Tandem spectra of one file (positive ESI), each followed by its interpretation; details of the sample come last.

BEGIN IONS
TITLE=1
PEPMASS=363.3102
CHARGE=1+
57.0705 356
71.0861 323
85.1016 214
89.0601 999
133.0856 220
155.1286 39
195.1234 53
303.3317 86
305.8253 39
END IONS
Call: Tentative: 3,6,9,12-Tetraoxatetracosan-1-ol (C20H42O5, [M+H]+), CCCCCCCCCCCCOCCOCCOCCOCCO, or a close isomer. Chain, branch and double-bond positions are not determined. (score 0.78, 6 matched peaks). RT = 12.2 min.
Peaks: 195.1234 = C8H19O5+ (C12H24 lost) | 85.1016 = C6H13+ | 71.0861 = C5H11+ | 57.0705 = C4H9+

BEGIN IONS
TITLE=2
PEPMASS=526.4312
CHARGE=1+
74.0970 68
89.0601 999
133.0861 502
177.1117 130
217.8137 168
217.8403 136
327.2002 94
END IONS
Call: C27H60NO8+; most likely C27H56O8 as [M+NH4]+. No structure assigned. RT = 12.3 min.
Ranked candidates for C27H56O8 [M+NH4]+: CCCCCCCCCCCCCOCCOCCOCCOCCOCCOCCOCCO (0.19) | CCCCCCCCCCCC(C)OCCOCCOCCOCCOCCOCCOCCO (in silico) (0.10) | none of these (0.71)

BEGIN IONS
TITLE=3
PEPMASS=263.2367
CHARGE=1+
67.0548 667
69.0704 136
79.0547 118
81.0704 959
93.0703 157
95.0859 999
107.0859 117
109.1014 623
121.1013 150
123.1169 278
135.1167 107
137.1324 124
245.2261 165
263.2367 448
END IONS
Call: Composition C18H31O+; not identified further. Class: Fatty Acyls. RT = 12.3 min.
Peaks: 263.2367 = C18H31O+ precursor | 245.2261 = C18H29+ (H2O lost) | 137.1324 = C10H17+ (C8H14O lost) | 135.1167 = C10H15+ (C8H16O lost) | 123.1169 = C9H15+ (C9H16O lost) | 121.1013 = C9H13+ (C9H18O lost) | 109.1014 = C8H13+ (C10H18O lost) | 107.0859 = C8H11+ (C10H20O lost) | 95.0859 = C7H11+ (C11H20O lost) | 93.0703 = C7H9+ (C11H22O lost) | 81.0704 = C6H9+ (C12H22O lost) | 79.0547 = C6H7+ (C12H24O lost) | 69.0704 = C5H9+ (C13H22O lost) | 67.0548 = C5H7+ (C13H24O lost)

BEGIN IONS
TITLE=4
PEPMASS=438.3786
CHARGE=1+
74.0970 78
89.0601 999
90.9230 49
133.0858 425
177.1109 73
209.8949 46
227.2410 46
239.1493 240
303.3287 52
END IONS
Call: C23H52NO6+; most likely C23H48O6 as [M+NH4]+. No structure assigned. Class: Organooxygen compounds. RT = 12.3 min.
Peaks: 239.1493 = C10H23O6+ (C13H29N lost)
Ranked candidates for C23H48O6 [M+NH4]+: 2-[2-[2-[2-(2-tridecoxyethoxy)ethoxy]ethoxy]ethoxy]ethanol, CCCCCCCCCCCCCOCCOCCOCCOCCOCCO (0.19) | CCCCCCCCCCCC(C)OCCOCCOCCOCCOCCO (in silico) (0.13) | none of these (0.68)

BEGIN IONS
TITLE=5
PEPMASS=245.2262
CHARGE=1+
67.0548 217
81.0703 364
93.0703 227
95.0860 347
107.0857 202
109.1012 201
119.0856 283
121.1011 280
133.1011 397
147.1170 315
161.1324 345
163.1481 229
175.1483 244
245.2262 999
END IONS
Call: Composition C18H29+; not identified further. RT = 12.3 min.
Peaks: 245.2262 = C18H29+ precursor | 175.1483 = C13H19+ (C5H10 lost) | 163.1481 = C12H19+ (C6H10 lost) | 161.1324 = C12H17+ (C6H12 lost) | 147.1170 = C11H15+ (C7H14 lost) | 133.1011 = C10H13+ (C8H16 lost) | 121.1011 = C9H13+ (C9H16 lost) | 119.0856 = C9H11+ (C9H18 lost) | 109.1012 = C8H13+ (C10H16 lost) | 107.0857 = C8H11+ (C10H18 lost) | 95.0860 = C7H11+ (C11H18 lost) | 93.0703 = C7H9+ (C11H20 lost) | 81.0703 = C6H9+ (C12H20 lost) | 67.0548 = C5H7+ (C13H22 lost)

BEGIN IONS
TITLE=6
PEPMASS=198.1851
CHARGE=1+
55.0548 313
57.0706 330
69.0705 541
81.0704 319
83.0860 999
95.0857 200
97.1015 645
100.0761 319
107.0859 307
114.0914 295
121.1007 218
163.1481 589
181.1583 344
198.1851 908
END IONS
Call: Composition C12H24NO+; not identified further. Class: Fatty Acyls. RT = 12.6 min.
Peaks: 198.1851 = C12H24NO+ precursor | 181.1583 = C12H21O+ (NH3 lost) | 163.1481 = C12H19+ (H2O + NH3 lost) | 121.1007 = C9H13+ (C3H11NO lost) | 114.0914 = C6H12NO+ (C6H12 lost) | 107.0859 = C8H11+ (C4H13NO lost) | 100.0761 = C5H10NO+ (C7H14 lost) | 97.1015 = C7H13+ (C5H11NO lost) | 95.0857 = C7H11+ (C5H13NO lost) | 83.0860 = C6H11+ (C6H13NO lost) | 81.0704 = C6H9+ (C6H15NO lost) | 69.0705 = C5H9+ (C7H15NO lost) | 57.0706 = C4H9+ (C8H15NO lost) | 55.0548 = C4H7+ (C8H17NO lost)
Ranked candidates for C12H25NO2 [M+H-H2O]+: 3-hydroxydodecanamide, CCCCCCCCCC(O)CC(N)=O (0.07) | CCCCCCC(O)CCCCC(N)=O (in silico) (0.03) | none of these (0.90)

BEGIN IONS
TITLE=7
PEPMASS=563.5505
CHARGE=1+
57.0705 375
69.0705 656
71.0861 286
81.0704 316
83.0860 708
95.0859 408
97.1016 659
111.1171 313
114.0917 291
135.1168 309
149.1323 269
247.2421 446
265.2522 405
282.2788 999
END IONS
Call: Composition C36H71N2O2+; not identified further. Class: Fatty Acyls. RT = 12.6 min.
Peaks: 282.2788 = C18H36NO+ | 265.2522 = C18H33O+ | 247.2421 = C18H31+ | 149.1323 = C11H17+ | 135.1168 = C10H15+ | 114.0917 = C6H12NO+ | 111.1171 = C8H15+ | 97.1016 = C7H13+ | 95.0859 = C7H11+ | 83.0860 = C6H11+ | 81.0704 = C6H9+ | 71.0861 = C5H11+ | 69.0705 = C5H9+ | 57.0705 = C4H9+

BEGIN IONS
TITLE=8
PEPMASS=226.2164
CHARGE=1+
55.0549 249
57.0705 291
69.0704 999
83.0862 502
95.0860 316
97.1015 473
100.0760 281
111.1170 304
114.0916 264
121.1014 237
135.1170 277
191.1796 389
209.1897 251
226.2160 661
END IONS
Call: Level 3: related to FA 18:1 amide, with -C4H8 (-56.0626 Da). So [M+H]+ of C14H27NO. Probably C4H8 fewer (shorter chain); the site is not known. RT = 12.6 min.
Peaks: 226.2160 = C14H28NO+ precursor | 209.1897 = C14H25O+ (NH3 lost) | 191.1796 = C14H23+ (H2O + NH3 lost) | 121.1014 = C9H13+ (C5H15NO lost) | 114.0916 = C6H12NO+ (C8H16 lost) | 111.1170 = C8H15+ (C6H13NO lost) | 100.0760 = C5H10NO+ (C9H18 lost) | 97.1015 = C7H13+ (C7H15NO lost) | 95.0860 = C7H11+ (C7H17NO lost) | 83.0862 = C6H11+ (C8H17NO lost) | 69.0704 = C5H9+ (C9H19NO lost) | 57.0705 = C4H9+ (C10H19NO lost) | 55.0549 = C4H7+ (C10H21NO lost)

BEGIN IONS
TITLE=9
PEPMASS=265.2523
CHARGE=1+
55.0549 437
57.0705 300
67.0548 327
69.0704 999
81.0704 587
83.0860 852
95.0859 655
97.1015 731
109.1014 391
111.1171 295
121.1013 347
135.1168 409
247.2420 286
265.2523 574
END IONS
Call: Composition C18H33O+; not identified further. Class: Fatty Acyls. RT = 12.6 min.
Peaks: 265.2523 = C18H33O+ precursor | 247.2420 = C18H31+ (H2O lost) | 135.1168 = C10H15+ (C8H18O lost) | 121.1013 = C9H13+ (C9H20O lost) | 111.1171 = C8H15+ (C10H18O lost) | 109.1014 = C8H13+ (C10H20O lost) | 97.1015 = C7H13+ (C11H20O lost) | 95.0859 = C7H11+ (C11H22O lost) | 83.0860 = C6H11+ (C12H22O lost) | 81.0704 = C6H9+ (C12H24O lost) | 69.0704 = C5H9+ (C13H24O lost) | 67.0548 = C5H7+ (C13H26O lost) | 57.0705 = C4H9+ | 55.0549 = C4H7+

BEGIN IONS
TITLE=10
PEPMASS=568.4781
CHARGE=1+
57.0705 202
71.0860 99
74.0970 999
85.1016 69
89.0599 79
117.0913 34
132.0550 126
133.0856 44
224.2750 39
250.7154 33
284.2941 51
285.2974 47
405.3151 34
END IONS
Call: Composition C30H66NO8+; not identified further. RT = 13.1 min.
Peaks: 85.1016 = C6H13+ | 71.0860 = C5H11+ | 57.0705 = C4H9+

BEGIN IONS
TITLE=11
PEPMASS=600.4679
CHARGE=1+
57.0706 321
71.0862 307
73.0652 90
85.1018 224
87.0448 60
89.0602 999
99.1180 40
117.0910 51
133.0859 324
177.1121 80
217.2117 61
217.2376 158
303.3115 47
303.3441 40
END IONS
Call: [M+NH4]+ of Polidocanol (C30H62O10); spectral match. CCCCCCCCCCCCOCCOCCOCCOCCOCCOCCOCCOCCOCCO The spectrum does not place double bonds or branches. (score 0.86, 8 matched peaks). RT = 13.2 min.
Peaks: 177.1121 = C8H17O4+ | 133.0859 = C6H13O3+ | 117.0910 = C6H13O2+ | 89.0602 = C4H9O2+ | 85.1018 = C6H13+ | 73.0652 = C4H9O+ | 71.0862 = C5H11+ | 57.0706 = C4H9+

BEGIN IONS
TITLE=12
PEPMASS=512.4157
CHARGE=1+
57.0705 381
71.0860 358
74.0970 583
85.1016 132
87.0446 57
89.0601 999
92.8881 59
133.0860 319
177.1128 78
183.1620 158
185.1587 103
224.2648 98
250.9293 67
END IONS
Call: Composition C26H58NO8+; not identified further. RT = 13.3 min.
Peaks: 177.1128 = C8H17O4+ | 133.0860 = C6H13O3+ | 89.0601 = C4H9O2+ | 87.0446 = C4H7O2+ | 85.1016 = C6H13+ | 71.0860 = C5H11+ | 57.0705 = C4H9+

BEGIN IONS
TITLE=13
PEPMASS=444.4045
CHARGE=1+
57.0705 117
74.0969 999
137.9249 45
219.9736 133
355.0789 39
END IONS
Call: Composition C26H54NO4+; not identified further. Class: Glycerolipids. RT = 13.7 min.
Peaks: 74.0969 = C4H12N+ | 57.0705 = C4H9+
Ranked candidates for C26H53NO4 [M+H]+: (1-hydroxy-3-octadecoxypropan-2-yl) N-butylcarbamate, CCCCCCCCCCCCCCCCCCOCC(CO)OC(=O)NCCCC (0.20) | none of these (0.80)

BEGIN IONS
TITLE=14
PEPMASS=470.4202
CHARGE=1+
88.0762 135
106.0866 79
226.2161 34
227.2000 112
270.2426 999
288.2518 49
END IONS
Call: C28H56NO4+; most likely C28H55NO4 as [M+H]+. No structure assigned. Class: Fatty Acyls. RT = 14.3 min.
Peaks: 270.2426 = C16H32NO2+ | 227.2000 = C14H27O2+ | 106.0866 = C4H12NO2+ | 88.0762 = C4H10NO+
Ranked candidates for C28H55NO4 [M+H]+: 2-[dodecanoyl(2-hydroxyethyl)amino]ethyl dodecanoate, CCCCCCCCCCCC(=O)OCCN(CCO)C(=O)CCCCCCCCCCC (0.43) | 2-(2-dodecanoyloxyethylamino)ethyl dodecanoate, CCCCCCCCCCCC(=O)OCCNCCOC(=O)CCCCCCCCCCC (0.08) | none of these (0.49)

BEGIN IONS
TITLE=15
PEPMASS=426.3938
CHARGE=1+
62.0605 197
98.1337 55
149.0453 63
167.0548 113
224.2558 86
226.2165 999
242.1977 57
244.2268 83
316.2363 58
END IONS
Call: Composition C26H52NO3+; not identified further. RT = 14.3 min.
Peaks: 244.2268 = C14H30NO2+ (C12H22O lost) | 226.2165 = C14H28NO+ | 62.0605 = C2H8NO+

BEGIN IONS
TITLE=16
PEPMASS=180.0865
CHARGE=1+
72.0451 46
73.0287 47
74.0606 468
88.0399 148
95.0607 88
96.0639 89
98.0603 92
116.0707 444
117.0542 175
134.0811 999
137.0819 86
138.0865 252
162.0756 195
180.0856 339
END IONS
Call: C6H14NO5+; most likely C6H13NO5 as [M+H]+. No structure assigned. RT = 17.0 min.
Peaks: 180.0856 = C6H14NO5+ precursor | 162.0756 = C6H12NO4+ (H2O lost) | 137.0819 = C5H13O4+ (HNCO lost) | 134.0811 = C5H12NO3+ (CH2O2 lost) | 117.0542 = C5H9O3+ (CH5NO2 lost) | 116.0707 = C5H10NO2+ (CH2O2 + H2O lost) | 98.0603 = C5H8NO+ (CH6O4 lost) | 88.0399 = C3H6NO2+ (C3H8O3 lost) | 74.0606 = C3H8NO+ (C3H6O4 lost) | 73.0287 = C3H5O2+ (C3H9NO3 lost) | 72.0451 = C3H6NO+ (C3H8O4 lost)
Ranked candidates for C6H13NO5 [M+H]+: 2-(2,3,4-trihydroxybutylamino)acetic acid, O=C(O)CNCC(O)C(O)CO (0.17) | CNC(C(=O)O)C(O)C(O)CO (in silico) (0.04) | none of these (0.79)

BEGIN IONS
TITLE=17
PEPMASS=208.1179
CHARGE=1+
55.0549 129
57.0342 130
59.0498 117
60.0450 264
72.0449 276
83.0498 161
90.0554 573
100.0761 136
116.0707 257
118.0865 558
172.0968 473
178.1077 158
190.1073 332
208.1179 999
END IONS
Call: Composition C8H18NO5+; not identified further. RT = 17.0 min.
Peaks: 208.1179 = C8H18NO5+ precursor | 190.1073 = C8H16NO4+ (H2O lost) | 178.1077 = C7H16NO4+ (CH2O lost) | 172.0968 = C8H14NO3+ (2 H2O lost) | 118.0865 = C5H12NO2+ (C3H6O3 lost) | 116.0707 = C5H10NO2+ (C3H8O3 lost) | 100.0761 = C5H10NO+ (C3H8O4 lost) | 90.0554 = C3H8NO2+ (C5H10O3 lost) | 83.0498 = C5H7O+ (C3H11NO4 lost) | 72.0449 = C3H6NO+ (C5H12O4 lost) | 60.0450 = C2H6NO+ (C6H12O4 lost) | 59.0498 = C3H7O+ (C5H11NO4 lost) | 57.0342 = C3H5O+ (C5H13NO4 lost) | 55.0549 = C4H7+ (C4H11NO5 lost)

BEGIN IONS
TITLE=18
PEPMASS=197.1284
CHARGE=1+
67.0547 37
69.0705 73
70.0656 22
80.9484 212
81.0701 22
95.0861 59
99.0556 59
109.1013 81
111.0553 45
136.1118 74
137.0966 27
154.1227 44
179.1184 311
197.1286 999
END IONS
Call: [M+H-H2O]+ of Dethiobiotin (C10H18N2O3); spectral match. C(CCCC1NC(O)=NC1C)CC(=O)O. RT = 17.1 min.
Peaks: 197.1286 = C10H17N2O2+ precursor | 179.1184 = C10H15N2O+ (H2O lost) | 154.1227 = C9H16NO+ (HNCO lost) | 137.0966 = C9H13O+ (CH4N2O lost) | 136.1118 = C9H14N+ (CH3NO2 lost) | 111.0553 = C5H7N2O+ (C5H10O lost) | 109.1013 = C8H13+ (C2H4N2O2 lost) | 99.0556 = C4H7N2O+ (piece *C1NC(O)=NC1C) | 95.0861 = C7H11+ (C3H6N2O2 lost) | 81.0701 = C6H9+ (C4H8N2O2 lost) | 70.0656 = C4H8N+ (C6H9NO2 lost) | 69.0705 = C5H9+ (C5H8N2O2 lost) | 67.0547 = C5H7+ (C5H10N2O2 lost)

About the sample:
Acquired on: Q Exactive HF
Study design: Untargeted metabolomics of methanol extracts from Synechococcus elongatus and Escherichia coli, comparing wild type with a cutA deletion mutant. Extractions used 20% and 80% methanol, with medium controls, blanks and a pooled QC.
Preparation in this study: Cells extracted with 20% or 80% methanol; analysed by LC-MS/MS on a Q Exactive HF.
Extract: 80% methanol
Run type: medium control
Medium: LB
Dataset: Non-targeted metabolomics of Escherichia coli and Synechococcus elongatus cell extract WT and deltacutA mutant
Keywords: CutA, PII-like
